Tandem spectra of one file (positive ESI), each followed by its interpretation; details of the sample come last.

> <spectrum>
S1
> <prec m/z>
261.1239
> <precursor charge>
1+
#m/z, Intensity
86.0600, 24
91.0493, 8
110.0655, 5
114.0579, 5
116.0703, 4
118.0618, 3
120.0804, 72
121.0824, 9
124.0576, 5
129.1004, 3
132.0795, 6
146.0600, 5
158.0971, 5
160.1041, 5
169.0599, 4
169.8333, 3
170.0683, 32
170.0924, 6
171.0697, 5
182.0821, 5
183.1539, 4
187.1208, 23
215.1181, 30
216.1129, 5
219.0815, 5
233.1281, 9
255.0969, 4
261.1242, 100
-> The ion is C14H17N2O3+. Likely class: Carboxylic acids and derivatives. (p = 1.00). Eluted at 2.3 min.
Fragment ions: 86.0600 = C4H8NO+; 91.0493 = C2H7N2O2+; 116.0703 = C5H10NO2+; 120.0804 = C8H10N+; 132.0795 = C9H10N+; 146.0600 = C9H8NO+; 158.0971 = C11H12N+; 169.0599 = C7H9N2O3+; 170.0683 = C7H10N2O3+•; 215.1181 = C13H15N2O+; 233.1281 = C13H17N2O2+; 261.1242 = precursor

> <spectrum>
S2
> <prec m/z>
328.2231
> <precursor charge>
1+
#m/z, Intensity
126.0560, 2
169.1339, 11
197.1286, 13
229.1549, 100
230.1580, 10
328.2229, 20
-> Ion C16H30N3O4+, likely [M+H]+ of C16H29N3O4; structure open. Likely class: Carboxylic acids and derivatives. (p = 0.99). Eluted at 2.3 min.
Chance of each structure for C16H29N3O4 [M+H]+: 0.50 Diprotin B, CC(C)CC(NC(=O)C1CCCN1C(=O)C(N)C(C)C)C(=O)O; 0.31 CCC(C)C(NC(=O)C1CCCN1C(=O)C(N)C(C)C)C(=O)O; 0.19 other
Fragment ions: 169.1339 = C9H17N2O+; 197.1286 = C10H17N2O2+; 229.1549 = C11H21N2O3+; 328.2229 = precursor

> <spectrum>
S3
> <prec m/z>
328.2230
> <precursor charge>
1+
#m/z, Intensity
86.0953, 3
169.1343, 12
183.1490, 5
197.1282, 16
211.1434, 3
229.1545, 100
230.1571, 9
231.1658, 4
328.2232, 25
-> Ion C16H30N3O4+, likely [M+H]+ of C16H29N3O4; structure open. Likely class: Carboxylic acids and derivatives. (p = 0.99). Eluted at 2.3 min.
Chance of each structure for C16H29N3O4 [M+H]+: 0.50 Diprotin B, CC(C)CC(NC(=O)C1CCCN1C(=O)C(N)C(C)C)C(=O)O; 0.31 CCC(C)C(NC(=O)C1CCCN1C(=O)C(N)C(C)C)C(=O)O; 0.19 other
Fragment ions: 169.1343 = C9H17N2O+; 183.1490 = C10H19N2O+; 197.1282 = C10H17N2O2+; 229.1545 = C11H21N2O3+; 328.2232 = precursor

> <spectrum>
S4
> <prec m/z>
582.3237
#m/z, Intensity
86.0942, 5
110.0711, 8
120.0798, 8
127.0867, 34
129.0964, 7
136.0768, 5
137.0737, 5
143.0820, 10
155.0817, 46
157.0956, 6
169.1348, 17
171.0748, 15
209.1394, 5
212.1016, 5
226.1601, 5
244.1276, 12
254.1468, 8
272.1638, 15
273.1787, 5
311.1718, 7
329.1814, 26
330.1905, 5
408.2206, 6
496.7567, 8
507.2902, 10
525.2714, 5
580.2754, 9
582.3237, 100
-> No annotation. Eluted at 2.3 min.

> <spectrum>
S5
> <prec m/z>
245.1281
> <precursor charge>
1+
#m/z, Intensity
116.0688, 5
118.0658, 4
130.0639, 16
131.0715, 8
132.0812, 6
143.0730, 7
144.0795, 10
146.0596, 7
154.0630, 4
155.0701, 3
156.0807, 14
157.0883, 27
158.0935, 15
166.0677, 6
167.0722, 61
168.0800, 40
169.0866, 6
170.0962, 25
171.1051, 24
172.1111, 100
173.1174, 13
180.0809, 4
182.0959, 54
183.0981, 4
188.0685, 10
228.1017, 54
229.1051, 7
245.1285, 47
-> The ion is C14H17N2O2+. (p = 1.00). Eluted at 2.3 min.
Fragment ions: 130.0639 = C9H8N+; 132.0812 = C9H10N+; 144.0795 = C10H10N+; 146.0596 = C9H8NO+; 156.0807 = C11H10N+; 157.0883 = C11H11N+•; 167.0722 = C12H9N+•; 168.0800 = C12H10N+; 170.0962 = C12H12N+; 172.1111 = C12H14N+; 182.0959 = C13H12N+; 228.1017 = C14H14NO2+; 245.1285 = precursor

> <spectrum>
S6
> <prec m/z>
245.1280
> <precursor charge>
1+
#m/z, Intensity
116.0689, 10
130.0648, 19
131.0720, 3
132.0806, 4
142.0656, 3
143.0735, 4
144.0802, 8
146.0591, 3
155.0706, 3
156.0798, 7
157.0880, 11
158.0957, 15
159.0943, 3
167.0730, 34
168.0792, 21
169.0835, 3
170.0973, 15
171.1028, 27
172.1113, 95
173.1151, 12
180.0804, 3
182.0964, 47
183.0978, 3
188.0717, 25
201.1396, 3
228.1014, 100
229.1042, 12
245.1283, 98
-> The ion is C14H17N2O2+. (p = 1.00). Eluted at 2.3 min.
Fragment ions: 130.0648 = C9H8N+; 132.0806 = C9H10N+; 144.0802 = C10H10N+; 156.0798 = C11H10N+; 157.0880 = C11H11N+•; 158.0957 = C11H12N+; 167.0730 = C12H9N+•; 168.0792 = C12H10N+; 171.1028 = C12H13N+•; 172.1113 = C12H14N+; 182.0964 = C13H12N+; 228.1014 = C14H14NO2+; 245.1283 = precursor

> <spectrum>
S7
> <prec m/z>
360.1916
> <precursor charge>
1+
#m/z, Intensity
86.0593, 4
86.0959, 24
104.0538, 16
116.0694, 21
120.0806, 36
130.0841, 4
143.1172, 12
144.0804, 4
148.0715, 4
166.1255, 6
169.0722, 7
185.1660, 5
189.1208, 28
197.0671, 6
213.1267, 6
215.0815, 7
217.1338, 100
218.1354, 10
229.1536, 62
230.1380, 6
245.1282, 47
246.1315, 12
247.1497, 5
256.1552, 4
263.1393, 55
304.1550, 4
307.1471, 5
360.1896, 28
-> The ion is C19H26N3O4+. Likely class: Polypeptides. Possibly formed in the source. (p = 0.99). Eluted at 2.4 min.
Fragment ions: 86.0959 = C5H12N+; 116.0694 = C5H10NO2+; 120.0806 = C8H10N+; 143.1172 = C7H15N2O+; 144.0804 = C10H10N+; 148.0715 = C4H10N3O3+; 213.1267 = C15H17O+; 215.0815 = C12H11N2O2+; 217.1338 = C13H17N2O+; 229.1536 = C11H21N2O3+; 230.1380 = C11H20NO4+; 245.1282 = C14H17N2O2+; 263.1393 = C14H19N2O3+; 360.1896 = precursor

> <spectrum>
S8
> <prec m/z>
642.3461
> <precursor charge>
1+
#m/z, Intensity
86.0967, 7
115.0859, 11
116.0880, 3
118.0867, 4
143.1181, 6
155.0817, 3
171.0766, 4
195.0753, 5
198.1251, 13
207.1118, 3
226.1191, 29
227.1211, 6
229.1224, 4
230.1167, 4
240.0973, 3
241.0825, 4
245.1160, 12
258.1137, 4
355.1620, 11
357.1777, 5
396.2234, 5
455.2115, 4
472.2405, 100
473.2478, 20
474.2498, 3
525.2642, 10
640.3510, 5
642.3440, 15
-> Ion C28H48N7O10+, likely [M+H]+ of C28H47N7O10; structure open. (p = 0.97). Eluted at 2.4 min.
Fragment ions: 86.0967 = C5H12N+; 115.0859 = C5H11N2O+; 118.0867 = C5H12NO2+; 143.1181 = C7H15N2O+; 195.0753 = C9H11N2O3+; 245.1160 = C15H17O3+; 355.1620 = C15H23N4O6+; 473.2478 = C22H37N2O9+; 642.3440 = precursor

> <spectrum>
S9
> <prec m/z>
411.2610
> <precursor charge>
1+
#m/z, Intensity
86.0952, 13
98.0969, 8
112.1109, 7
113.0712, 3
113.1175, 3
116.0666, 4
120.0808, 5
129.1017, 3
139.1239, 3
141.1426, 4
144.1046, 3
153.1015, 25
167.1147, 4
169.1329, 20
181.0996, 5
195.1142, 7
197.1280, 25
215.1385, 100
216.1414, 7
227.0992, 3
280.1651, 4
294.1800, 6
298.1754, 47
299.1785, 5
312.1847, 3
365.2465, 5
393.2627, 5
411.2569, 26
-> Ion C20H35N4O5+, likely [M+H]+ of C20H34N4O5; structure open. (p = 0.90). Eluted at 2.4 min.
Fragment ions: 86.0952 = C5H12N+; 98.0969 = C6H12N+; 112.1109 = C7H14N+; 120.0808 = C8H10N+; 153.1015 = C8H13N2O+; 169.1329 = C9H17N2O+; 181.0996 = C14H13+; 197.1280 = C10H17N2O2+; 215.1385 = C10H19N2O3+; 294.1800 = C15H24N3O3+; 298.1754 = C14H24N3O4+; 411.2569 = precursor

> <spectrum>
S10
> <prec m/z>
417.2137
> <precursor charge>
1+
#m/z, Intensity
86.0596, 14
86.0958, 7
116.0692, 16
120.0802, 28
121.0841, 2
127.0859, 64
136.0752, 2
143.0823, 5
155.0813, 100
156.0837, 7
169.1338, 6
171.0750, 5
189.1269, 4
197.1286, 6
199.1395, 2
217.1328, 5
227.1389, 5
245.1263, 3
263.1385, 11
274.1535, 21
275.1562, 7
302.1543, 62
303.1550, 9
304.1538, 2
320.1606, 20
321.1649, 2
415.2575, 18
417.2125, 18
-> Ion C21H29N4O5+, likely [M+H]+ of C21H28N4O5; structure open. (p = 0.95). Eluted at 2.5 min.
Chance of each structure for C21H28N4O5 [M+H]+: 0.13 NCC(=O)N1CCCC1C(=O)NC(Cc1ccccc1)C(=O)N1CCCC1C(=O)O (in silico); 0.87 other
Fragment ions: 86.0596 = C4H8NO+; 86.0958 = C5H12N+; 120.0802 = C8H10N+; 127.0859 = C6H11N2O+; 143.0823 = C6H11N2O2+; 155.0813 = C7H11N2O2+; 169.1338 = C9H17N2O+; 171.0750 = C7H11N2O3+; 197.1286 = C10H17N2O2+; 217.1328 = C13H17N2O+; 227.1389 = C11H19N2O3+; 263.1385 = C14H19N2O3+; 274.1535 = C15H20N3O2+; 320.1606 = C16H22N3O4+; 417.2125 = precursor

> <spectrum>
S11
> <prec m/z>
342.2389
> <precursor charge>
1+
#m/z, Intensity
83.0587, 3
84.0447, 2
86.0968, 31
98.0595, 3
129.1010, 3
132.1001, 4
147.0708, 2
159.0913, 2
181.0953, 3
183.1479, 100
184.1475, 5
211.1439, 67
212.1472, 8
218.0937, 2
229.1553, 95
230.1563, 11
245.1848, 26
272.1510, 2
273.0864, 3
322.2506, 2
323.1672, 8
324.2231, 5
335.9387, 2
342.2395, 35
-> diprotin A, CCC(C)C(N)C(=O)N1CCCC1C(=O)NC(C(=O)O)C(C)CC or a close isomer (C17H31N3O4, [M+H]+). Likely class: Carboxylic acids and derivatives. (p = 0.94). Eluted at 2.5 min.
Chance of each structure for C17H31N3O4 [M+H]+: 0.19 diprotin A, CCC(C)C(N)C(=O)N1CCCC1C(=O)NC(C(=O)O)C(C)CC; 0.07 Leu-Pro-Ile, CCC(C)C(NC(=O)C1CCCN1C(=O)C(N)CC(C)C)C(=O)O; 0.06 Ile-Pro-Leu, CCC(C)C(N)C(=O)N1CCCC1C(=O)NC(CC(C)C)C(=O)O; 0.05 Leu-Pro-Leu, CC(C)CC(N)C(=O)N1CCCC1C(=O)NC(CC(C)C)C(=O)O; 0.63 other
Fragment ions: 86.0968 = C5H12N+; 183.1479 = C10H19N2O+; 211.1439 = C11H19N2O2+; 229.1553 = C11H21N2O3+; 245.1848 = C12H25N2O3+; 342.2395 = precursor

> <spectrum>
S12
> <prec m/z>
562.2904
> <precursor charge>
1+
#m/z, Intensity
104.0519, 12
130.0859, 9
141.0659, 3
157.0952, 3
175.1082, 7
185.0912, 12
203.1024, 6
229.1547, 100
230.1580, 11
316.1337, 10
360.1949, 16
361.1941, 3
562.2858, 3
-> Ion C24H44N5O8S+, likely [M+H]+ of C24H43N5O8S; structure open. (p = 0.91). Eluted at 2.5 min.
Fragment ions: 104.0519 = C4H10NS+; 130.0859 = C6H12NO2+; 175.1082 = C7H15N2O3+; 185.0912 = C8H13N2O3+; 203.1024 = C8H15N2O4+; 229.1547 = C11H21N2O3+; 360.1949 = C16H30N3O4S+; 562.2858 = precursor

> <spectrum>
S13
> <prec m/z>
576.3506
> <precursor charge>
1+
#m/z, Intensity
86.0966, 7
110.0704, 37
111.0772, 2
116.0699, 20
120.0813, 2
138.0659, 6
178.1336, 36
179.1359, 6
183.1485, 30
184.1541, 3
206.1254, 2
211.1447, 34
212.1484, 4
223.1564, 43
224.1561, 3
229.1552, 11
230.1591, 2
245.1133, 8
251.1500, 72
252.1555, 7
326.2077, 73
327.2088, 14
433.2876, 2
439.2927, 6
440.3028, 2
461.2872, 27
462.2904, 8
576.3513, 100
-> Ion C28H46N7O6+, likely [M+H]+ of C28H45N7O6; structure open. Likely class: Polypeptides. (p = 0.98). Eluted at 2.5 min.
Chance of each structure for C28H45N7O6 [M+H]+: 0.13 CC(C)CC(NC(=O)C1CCCN1C(=O)C(CC(C)C)NC(=O)C(N)Cc1cnc[nH]1)C(=O)N1CCCC1C(=O)O; 0.04 CCC(C)C(NC(=O)C1CCCN1C(=O)C(NC(=O)C(N)Cc1cnc[nH]1)C(C)CC)C(=O)N1CCCC1C(=O)O (in silico); 0.03 CCC(C)C(NC(=O)C(N)Cc1cnc[nH]1)C(=O)N1CCCC1C(=O)NC(CC(C)C)C(=O)N1CCCC1C(=O)O (in silico); 0.80 other
Fragment ions: 86.0966 = C5H12N+; 110.0704 = C5H8N3+; 116.0699 = C5H10NO2+; 138.0659 = C6H8N3O+; 178.1336 = C10H16N3+; 183.1485 = C10H19N2O+; 211.1447 = C11H19N2O2+; 229.1552 = C11H21N2O3+; 576.3513 = precursor

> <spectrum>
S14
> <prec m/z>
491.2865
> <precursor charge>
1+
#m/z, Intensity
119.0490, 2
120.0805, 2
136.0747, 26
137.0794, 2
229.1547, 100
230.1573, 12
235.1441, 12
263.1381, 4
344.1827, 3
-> The ion is C25H39N4O6+. Likely class: Carboxylic acids and derivatives. (p = 0.99). Eluted at 2.5 min.
Fragment ions: 136.0747 = C8H10NO+; 229.1547 = C11H21N2O3+; 235.1441 = C13H19N2O2+; 263.1381 = C14H19N2O3+

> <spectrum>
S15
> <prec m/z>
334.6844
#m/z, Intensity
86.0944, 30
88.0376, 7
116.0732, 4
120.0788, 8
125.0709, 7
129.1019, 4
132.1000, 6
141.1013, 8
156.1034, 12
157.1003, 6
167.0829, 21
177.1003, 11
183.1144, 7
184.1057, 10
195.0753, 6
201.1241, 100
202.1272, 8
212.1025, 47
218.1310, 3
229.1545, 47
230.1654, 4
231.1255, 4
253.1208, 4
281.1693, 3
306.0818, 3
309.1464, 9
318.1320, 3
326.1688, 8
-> No annotation. Eluted at 2.6 min.

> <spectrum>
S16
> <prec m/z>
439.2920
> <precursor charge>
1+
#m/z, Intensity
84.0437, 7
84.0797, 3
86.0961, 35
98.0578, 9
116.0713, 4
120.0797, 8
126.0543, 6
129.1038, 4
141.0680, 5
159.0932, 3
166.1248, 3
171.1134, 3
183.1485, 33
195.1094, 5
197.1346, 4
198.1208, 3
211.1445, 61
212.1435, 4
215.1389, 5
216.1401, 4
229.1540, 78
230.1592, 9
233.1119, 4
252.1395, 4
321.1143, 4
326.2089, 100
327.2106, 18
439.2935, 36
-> Ion C22H39N4O5+, likely [M+H]+ of C22H38N4O5; structure open. Likely class: Polypeptides. (p = 0.95). Eluted at 2.6 min.
Chance of each structure for C22H38N4O5 [M+H]+: 0.09 CC(C)CC(N)C(=O)N1CCCC1C(=O)N1CCCC1C(=O)NC(CC(C)C)C(=O)O; 0.07 CCC(C)C(N)C(=O)N1CCCC1C(=O)N1CCCC1C(=O)NC(CC(C)C)C(=O)O (in silico); 0.04 CCC(C)C(NC(=O)C1CCCN1C(=O)C1CCCN1C(=O)C(N)CC(C)C)C(=O)O (in silico); 0.04 CCC(C)C(N)C(=O)N1CCCC1C(=O)N1CCCC1C(=O)NC(C(=O)O)C(C)CC (in silico); 0.76 other
Fragment ions: 84.0437 = C4H6NO+; 86.0961 = C5H12N+; 120.0797 = C8H10N+; 126.0543 = C6H8NO2+; 183.1485 = C10H19N2O+; 211.1445 = C11H19N2O2+; 212.1435 = C15H18N+; 215.1389 = C10H19N2O3+; 229.1540 = C11H21N2O3+; 439.2935 = precursor

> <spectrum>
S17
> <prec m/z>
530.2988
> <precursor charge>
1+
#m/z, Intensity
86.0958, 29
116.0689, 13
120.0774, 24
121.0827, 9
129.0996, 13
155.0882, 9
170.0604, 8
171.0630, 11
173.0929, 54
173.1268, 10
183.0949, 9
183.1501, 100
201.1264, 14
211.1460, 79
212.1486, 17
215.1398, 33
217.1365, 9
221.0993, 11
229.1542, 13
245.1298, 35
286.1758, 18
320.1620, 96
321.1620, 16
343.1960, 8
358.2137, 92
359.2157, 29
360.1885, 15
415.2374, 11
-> Ion C27H40N5O6+, likely [M+H]+ of C27H39N5O6; structure open. Likely class: Polypeptides. (p = 0.95). Eluted at 2.6 min.
Fragment ions: 86.0958 = C5H12N+; 170.0604 = C11H8NO+; 171.0630 = C6H9N3O3+•; 173.0929 = C7H13N2O3+; 183.1501 = C10H19N2O+; 201.1264 = C14H17O+; 211.1460 = C16H19+; 215.1398 = C10H19N2O3+; 229.1542 = C11H21N2O3+; 286.1758 = C13H24N3O4+; 343.1960 = C15H27N4O5+; 415.2374 = C25H29N5O+•

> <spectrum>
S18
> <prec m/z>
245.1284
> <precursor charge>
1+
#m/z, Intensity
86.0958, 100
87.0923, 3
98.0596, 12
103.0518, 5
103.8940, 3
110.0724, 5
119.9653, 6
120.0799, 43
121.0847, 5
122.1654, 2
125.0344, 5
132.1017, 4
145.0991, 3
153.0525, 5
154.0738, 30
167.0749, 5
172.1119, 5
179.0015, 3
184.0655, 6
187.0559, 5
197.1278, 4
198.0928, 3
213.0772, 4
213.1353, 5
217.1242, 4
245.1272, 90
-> The ion is C14H17N2O2+. Possibly formed in the source. (p = 0.92). Eluted at 2.6 min.
Fragment ions: 86.0958 = C5H12N+; 98.0596 = C5H8NO+; 120.0799 = C8H10N+; 125.0344 = C5H5N2O2+; 154.0738 = C7H10N2O2+•; 172.1119 = C12H14N+; 245.1272 = precursor

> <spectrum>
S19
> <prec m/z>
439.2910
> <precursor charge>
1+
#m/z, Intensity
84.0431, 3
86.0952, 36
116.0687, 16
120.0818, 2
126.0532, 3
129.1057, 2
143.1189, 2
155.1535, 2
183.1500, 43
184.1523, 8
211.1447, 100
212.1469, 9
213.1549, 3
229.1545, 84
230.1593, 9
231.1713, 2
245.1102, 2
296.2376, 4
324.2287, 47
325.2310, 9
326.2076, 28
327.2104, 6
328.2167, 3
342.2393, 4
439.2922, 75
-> Ion C22H39N4O5+, likely [M+H]+ of C22H38N4O5; structure open. Likely class: Polypeptides. (p = 0.97). Eluted at 2.6 min.
Chance of each structure for C22H38N4O5 [M+H]+: 0.07 CC(C)CC(N)C(=O)N1CCCC1C(=O)NC(CC(C)C)C(=O)N1CCCC1C(=O)O (in silico); 0.04 CCC(C)C(N)C(=O)N1CCCC1C(=O)NC(CC(C)C)C(=O)N1CCCC1C(=O)O (in silico); 0.03 CCC(C)C(NC(=O)C1CCCN1C(=O)C(N)CC(C)C)C(=O)N1CCCC1C(=O)O (in silico); 0.86 other
Fragment ions: 86.0952 = C5H12N+; 183.1500 = C10H19N2O+; 211.1447 = C11H19N2O2+; 229.1545 = C11H21N2O3+; 296.2376 = C21H30N+; 326.2076 = C16H28N3O4+; 342.2393 = C17H32N3O4+; 439.2922 = precursor

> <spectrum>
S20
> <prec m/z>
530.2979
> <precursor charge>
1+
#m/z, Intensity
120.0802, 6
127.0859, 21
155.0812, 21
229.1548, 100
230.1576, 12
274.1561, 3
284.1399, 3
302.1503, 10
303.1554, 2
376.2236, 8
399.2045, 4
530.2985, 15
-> Ion C27H40N5O6+, likely [M+H]+ of C27H39N5O6; structure open. Likely class: Polypeptides. (p = 0.99). Eluted at 2.7 min.
Chance of each structure for C27H39N5O6 [M+H]+: 0.49 CCC(C)C(NC(=O)C1CCCN1C(=O)C(Cc1ccccc1)NC(=O)C1CCCN1C(=O)CN)C(=O)O; 0.21 CC(C)CC(NC(=O)C1CCCN1C(=O)C(Cc1ccccc1)NC(=O)C1CCCN1C(=O)CN)C(=O)O; 0.30 other
Fragment ions: 120.0802 = C8H10N+; 127.0859 = C6H11N2O+; 155.0812 = C7H11N2O2+; 229.1548 = C11H21N2O3+; 530.2985 = precursor

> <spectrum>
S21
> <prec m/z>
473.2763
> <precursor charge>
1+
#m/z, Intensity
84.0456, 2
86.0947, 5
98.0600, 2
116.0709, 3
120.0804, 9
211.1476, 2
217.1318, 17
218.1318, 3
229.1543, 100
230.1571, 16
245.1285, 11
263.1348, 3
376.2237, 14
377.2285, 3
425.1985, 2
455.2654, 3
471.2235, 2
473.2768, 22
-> Ion C25H37N4O5+, likely [M+H]+ of C25H36N4O5; structure open. Likely class: Polypeptides. (p = 0.97). Eluted at 2.7 min.
Chance of each structure for C25H36N4O5 [M+H]+: 0.19 CCC(C)C(NC(=O)C1CCCN1C(=O)C(Cc1ccccc1)NC(=O)C1CCCN1)C(=O)O (in silico); 0.03 CC(C)CC(NC(=O)C1CCCN1C(=O)C(Cc1ccccc1)NC(=O)C1CCCN1)C(=O)O (in silico); 0.78 other
Fragment ions: 120.0804 = C8H10N+; 217.1318 = C13H17N2O+; 229.1543 = C11H21N2O3+; 245.1285 = C14H17N2O2+; 376.2237 = C20H30N3O4+; 473.2768 = precursor

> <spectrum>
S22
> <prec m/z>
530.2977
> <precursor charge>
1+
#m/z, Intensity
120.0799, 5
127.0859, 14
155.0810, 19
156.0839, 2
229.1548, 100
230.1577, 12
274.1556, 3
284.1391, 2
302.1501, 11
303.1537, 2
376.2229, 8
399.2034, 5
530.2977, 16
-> Ion C27H40N5O6+, likely [M+H]+ of C27H39N5O6; structure open. Likely class: Polypeptides. (p = 0.98). Eluted at 2.7 min.
Chance of each structure for C27H39N5O6 [M+H]+: 0.49 CCC(C)C(NC(=O)C1CCCN1C(=O)C(Cc1ccccc1)NC(=O)C1CCCN1C(=O)CN)C(=O)O; 0.21 CC(C)CC(NC(=O)C1CCCN1C(=O)C(Cc1ccccc1)NC(=O)C1CCCN1C(=O)CN)C(=O)O; 0.30 other
Fragment ions: 120.0799 = C8H10N+; 127.0859 = C6H11N2O+; 155.0810 = C7H11N2O2+; 229.1548 = C11H21N2O3+; 302.1501 = C16H20N3O3+; 376.2229 = C20H30N3O4+; 530.2977 = precursor

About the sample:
Organism listed for the study: Homo sapiens
Acquired on: maXis
Strain: Escherichia coli MS 57-2
Extract: SPE, 100% methanol elution
Method: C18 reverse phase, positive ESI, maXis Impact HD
Setting: aerobic
Material: culture supernatant
Medium: brain heart infusion broth
Data set: HMP cultures full set
Tags: bacteria, cultures, gut
Repository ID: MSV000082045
